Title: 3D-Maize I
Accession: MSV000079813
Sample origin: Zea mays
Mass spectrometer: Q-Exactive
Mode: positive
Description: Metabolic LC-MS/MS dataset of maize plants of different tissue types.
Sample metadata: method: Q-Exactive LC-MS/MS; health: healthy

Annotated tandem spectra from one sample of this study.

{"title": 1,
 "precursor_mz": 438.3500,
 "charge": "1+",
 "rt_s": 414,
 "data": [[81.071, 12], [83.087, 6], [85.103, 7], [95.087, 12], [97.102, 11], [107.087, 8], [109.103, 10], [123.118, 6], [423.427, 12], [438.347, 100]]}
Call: No confident match or formula.

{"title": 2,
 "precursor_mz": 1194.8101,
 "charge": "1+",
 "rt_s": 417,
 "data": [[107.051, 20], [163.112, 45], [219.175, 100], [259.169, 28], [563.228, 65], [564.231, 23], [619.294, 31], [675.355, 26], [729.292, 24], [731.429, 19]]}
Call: Unassigned.

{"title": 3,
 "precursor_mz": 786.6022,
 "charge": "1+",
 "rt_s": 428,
 "data": [[86.097, 11, "C5H12N+"], [95.086, 6, "C7H11+"], [125.000, 7, "C2H6O4P+"], [184.073, 100, "C5H15NO4P+"], [185.077, 14], [278.248, 10, "C18H32NO+"], [313.273, 12], [337.274, 9, "C21H37O3+"], [624.556, 10, "C38H74NO5+"], [786.608, 10, "C44H85NO8P+ (precursor)"]]}
Call: PC 36:2, C44H84NO8P, [M+H]+; phosphatidylcholine by its class-specific fragments.

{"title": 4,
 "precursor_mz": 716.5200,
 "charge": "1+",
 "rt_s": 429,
 "data": [[81.071, 28], [83.086, 10, "C6H11+"], [85.077, 9], [93.070, 9, "C7H9+"], [95.086, 29, "C7H11+"], [109.102, 15, "C8H13+"], [124.082, 9], [575.503, 100, "C37H67O4+"], [576.507, 47], [577.511, 9]]}
Call: Level 3: PE 34:2 | C39H74NO8P | [M+H]+. Only the total of carbons and double bonds is known.

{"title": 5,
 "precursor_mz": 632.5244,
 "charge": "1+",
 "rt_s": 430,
 "data": [[81.070, 55, "C6H9+"], [93.070, 29, "C7H9+"], [95.086, 59, "C7H11+"], [107.086, 21, "C8H11+"], [109.102, 30, "C8H13+"], [121.101, 26, "C9H13+"], [261.221, 20, "C18H29O+"], [335.258, 80, "C21H35O3+"], [337.273, 100, "C21H37O3+"], [338.277, 25]]}
Call: [M+NH4]+ of DG 18:2_18:3, C39H66O5 (rule-based lipid annotation). Double-bond positions are not determined.

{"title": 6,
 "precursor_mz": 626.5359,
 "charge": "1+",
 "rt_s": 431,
 "data": [[81.070, 39, "C6H9+"], [95.087, 36], [97.102, 16, "C7H13+"], [109.103, 23], [279.237, 19], [313.273, 100, "C19H37O3+"], [314.277, 26], [353.269, 25, "C21H37O4+"], [591.495, 22], [608.561, 18]]}
Call: Ion formula probably C37H72NO6+.

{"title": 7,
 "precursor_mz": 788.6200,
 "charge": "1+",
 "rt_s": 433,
 "data": [[95.086, 11, "C7H11+"], [184.073, 28, "C9H12O4+•"], [262.253, 55, "C18H32N+"], [280.263, 44, "C18H34NO+"], [298.274, 18, "C18H36NO2+"], [590.549, 15], [608.561, 100, "C38H74NO4+"], [609.564, 49], [626.571, 29], [627.575, 15, "C42H75O3+"]]}
Call: Likely formula C44H85NO10 ([M+H]+, ion C44H86NO10+).

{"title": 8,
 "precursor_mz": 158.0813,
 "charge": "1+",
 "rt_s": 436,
 "data": [[86.061, 35, "C4H8NO+"], [87.064, 1], [90.977, 2], [112.076, 6, "C6H10NO+"], [158.081, 100, "C7H12NO3+ (precursor)"]]}
Call: Ion formula C7H12NO3+; adduct and structure open.

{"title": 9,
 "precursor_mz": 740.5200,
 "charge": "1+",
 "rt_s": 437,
 "data": [[81.071, 46, "C6H9+"], [93.070, 12, "C7H9+"], [95.086, 40, "C7H11+"], [109.102, 20, "C8H13+"], [123.117, 12, "C9H15+"], [306.279, 76, "C20H36NO+"], [307.283, 16], [337.274, 29, "C21H37O3+"], [599.504, 100, "C39H67O4+"], [600.507, 54]]}
Call: Ion formula C41H75NO8P+; adduct and structure open. Class: Glycerophospholipids.

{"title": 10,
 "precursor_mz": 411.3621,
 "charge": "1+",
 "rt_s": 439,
 "data": [[81.070, 11, "C6H9+"], [83.086, 100, "C6H11+"], [84.089, 7], [97.065, 44, "C6H9O+"], [97.102, 11, "C7H13+"], [109.065, 35, "C7H9O+"], [411.362, 58, "C29H47O+ (precursor)"]]}
Call: Likely formula C29H46O ([M+H]+, ion C29H47O+).
Structure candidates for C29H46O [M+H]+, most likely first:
Stigmasta-4,22-dien-3-one, CCC(C=CC(C)C1CCC2C3CCC4=CC(=O)CCC4(C)C3CCC12C)C(C)C 0.49
C=C(C)C(C)(C)CCC(C)C1CCC2C3CCC4=CC(=O)CCC4(C)C3CCC12C 0.04
CCC(=CCC(C)C)C(C)C1CCC2C3CCC4=CC(=O)CCC4(C)C3CCC12C 0.04
other 0.43

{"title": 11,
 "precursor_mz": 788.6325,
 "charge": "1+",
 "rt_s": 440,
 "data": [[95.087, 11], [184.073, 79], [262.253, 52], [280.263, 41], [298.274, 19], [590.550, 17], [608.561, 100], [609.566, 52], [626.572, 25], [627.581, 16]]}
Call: No confident match or formula.

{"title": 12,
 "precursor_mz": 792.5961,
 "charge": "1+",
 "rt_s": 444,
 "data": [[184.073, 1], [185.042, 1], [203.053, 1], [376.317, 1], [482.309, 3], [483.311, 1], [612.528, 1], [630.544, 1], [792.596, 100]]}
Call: Unknown.

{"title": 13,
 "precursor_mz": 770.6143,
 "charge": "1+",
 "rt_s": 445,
 "data": [[94.066, 5, "C6H8N+"], [121.101, 5, "C9H13+"], [245.226, 4, "C18H29+"], [250.253, 8, "C17H32N+"], [262.253, 100, "C18H32N+"], [263.256, 22], [280.263, 8, "C18H34NO+"], [572.540, 14, "C38H70NO2+"], [573.543, 7], [590.551, 7, "C38H72NO3+"]]}
Call: Likely formula C44H83NO9 ([M+H]+, ion C44H84NO9+). Class: Sphingolipids.

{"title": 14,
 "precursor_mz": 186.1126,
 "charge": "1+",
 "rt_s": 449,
 "data": [[87.045, 87, "C4H7O2+"], [88.048, 5], [100.076, 4, "C5H10NO+"], [101.060, 100, "C5H9O2+"], [102.063, 7], [119.975, 4], [186.113, 51, "C9H16NO3+ (precursor)"]]}
Call: Ion formula C9H16NO3+; adduct and structure open.

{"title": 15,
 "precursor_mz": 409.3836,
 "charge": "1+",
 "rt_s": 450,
 "data": [[81.071, 50], [95.086, 90, "C7H11+"], [107.086, 41, "C8H11+"], [109.101, 100, "C8H13+"], [121.101, 55, "C9H13+"], [123.117, 44, "C9H15+"], [135.117, 47, "C10H15+"], [149.133, 48, "C11H17+"], [191.179, 62, "C14H23+"], [409.383, 56, "C30H49+ (precursor)"]]}
Call: Ion formula C30H49+; adduct and structure open.

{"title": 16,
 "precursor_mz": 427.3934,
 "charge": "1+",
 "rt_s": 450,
 "data": [[95.086, 90, "C7H11+"], [109.102, 100, "C8H13+"], [121.102, 45, "C9H13+"], [123.117, 45, "C9H15+"], [135.117, 42, "C10H15+"], [149.133, 56, "C11H17+"], [163.148, 37, "C12H19+"], [165.091, 41], [191.179, 79, "C14H23+"], [205.196, 39, "C15H25+"]]}
Call: Likely formula C30H50O ([M+H]+, ion C30H51O+). Class: Prenol lipids.
Structure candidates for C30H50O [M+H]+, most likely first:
Friedelin, CC1C(=O)CCC2C1(C)CCC1C2(C)CCC2(C)C3CC(C)(C)CCC3(C)CCC12C 0.48
Germanicol, CC1(C)C=C2C3CCC4C5(C)CCC(O)C(C)(C)C5CCC4(C)C3(C)CCC2(C)CC1 0.08
CC1C(=O)CCC2C1(C)CCC1(C)C3(C)CCC4(C)CCC(C)(C)CC4C3CCC21C 0.05
CC1CC(C)(C)CC2C1CCC1(C)C3CCC4(C)C(C)C(=O)CCC4C3(C)CCC21C 0.03
other 0.36

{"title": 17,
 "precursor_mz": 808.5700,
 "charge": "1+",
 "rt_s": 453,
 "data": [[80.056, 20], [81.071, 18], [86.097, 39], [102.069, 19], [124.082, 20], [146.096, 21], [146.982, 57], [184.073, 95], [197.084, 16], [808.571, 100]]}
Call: No annotation.

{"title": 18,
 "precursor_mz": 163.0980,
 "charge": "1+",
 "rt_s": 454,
 "data": [[81.045, 38, "C4H5N2+"], [82.053, 42], [95.061, 17, "C5H7N2+"], [97.076, 15, "C5H9N2+"], [116.071, 23], [122.072, 100, "C6H8N3+"], [123.080, 40, "C6H9N3+•"], [136.087, 39, "C7H10N3+"], [140.082, 17], [163.098, 97, "C8H11N4+ (precursor)"]]}
Call: Ion formula C8H11N4+; adduct and structure open.

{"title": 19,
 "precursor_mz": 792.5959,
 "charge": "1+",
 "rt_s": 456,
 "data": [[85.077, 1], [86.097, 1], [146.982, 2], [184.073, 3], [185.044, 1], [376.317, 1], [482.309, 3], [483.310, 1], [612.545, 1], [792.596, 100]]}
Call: Not annotated.

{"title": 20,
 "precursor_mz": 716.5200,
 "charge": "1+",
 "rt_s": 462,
 "data": [[81.071, 33, "C6H9+"], [83.086, 12, "C6H11+"], [85.102, 10, "C6H13+"], [93.070, 8, "C7H9+"], [95.086, 36, "C7H11+"], [109.102, 17, "C8H13+"], [123.117, 11, "C9H15+"], [575.503, 100, "C37H67O4+"], [576.507, 50], [577.510, 7]]}
Call: phosphatidylethanolamine; PE 34:2; C39H74NO8P; [M+H]+.

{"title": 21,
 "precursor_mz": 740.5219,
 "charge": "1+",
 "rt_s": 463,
 "data": [[79.055, 11, "C6H7+"], [81.071, 47, "C6H9+"], [93.070, 15, "C7H9+"], [95.086, 41, "C7H11+"], [109.102, 19, "C8H13+"], [123.117, 13, "C9H15+"], [306.279, 23, "C20H36NO+"], [599.503, 100, "C39H67O4+"], [600.507, 51], [601.513, 11]]}
Call: [M+H]+ of PE 36:4, C41H74NO8P (rule-based lipid annotation).

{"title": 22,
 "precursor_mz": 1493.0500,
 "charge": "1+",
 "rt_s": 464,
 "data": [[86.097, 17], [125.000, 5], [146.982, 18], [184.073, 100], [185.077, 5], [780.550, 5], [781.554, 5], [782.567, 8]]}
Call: Not annotated.

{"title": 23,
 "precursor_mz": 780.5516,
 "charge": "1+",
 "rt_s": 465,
 "data": [[86.097, 24, "C5H12N+"], [125.000, 5], [146.982, 37, "C2H5NaO4P+"], [184.073, 100], [597.485, 13], [598.489, 6], [721.477, 9, "C39H71NaO8P+"], [722.481, 5], [780.551, 9, "C42H80NNaO8P+ (precursor)"]]}
Call: Ion formula C42H80NNaO8P+; adduct and structure open. Class: Glycerophospholipids.

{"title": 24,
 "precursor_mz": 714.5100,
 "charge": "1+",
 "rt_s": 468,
 "data": [[81.070, 18, "C6H9+"], [83.086, 7, "C6H11+"], [85.102, 5, "C6H13+"], [93.070, 4, "C7H9+"], [95.086, 19, "C7H11+"], [97.102, 4, "C7H13+"], [109.101, 10, "C8H13+"], [123.117, 6, "C9H15+"], [573.488, 7, "C37H65O4+"], [575.503, 100, "C37H67O4+"]]}
Call: Ion formula C39H73NO8P+; adduct and structure open.

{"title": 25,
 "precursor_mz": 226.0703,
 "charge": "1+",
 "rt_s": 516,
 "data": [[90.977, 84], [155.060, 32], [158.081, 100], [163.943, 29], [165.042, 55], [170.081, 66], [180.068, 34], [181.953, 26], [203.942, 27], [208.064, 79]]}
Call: No confident match or formula.

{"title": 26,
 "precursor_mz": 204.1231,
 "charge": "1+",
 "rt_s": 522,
 "data": [[87.046, 83], [101.060, 100, "C5H9O2+"], [112.112, 36, "C7H14N+"], [129.140, 31], [130.086, 41, "C6H12NO2+"], [139.982, 12], [144.102, 21, "C7H14NO2+"], [158.081, 13, "C7H12NO3+"], [163.943, 10], [204.123, 18, "C9H18NO4+ (precursor)"]]}
Call: Ion formula C9H18NO4+; adduct and structure open. Class: Carboxylic acids and derivatives.
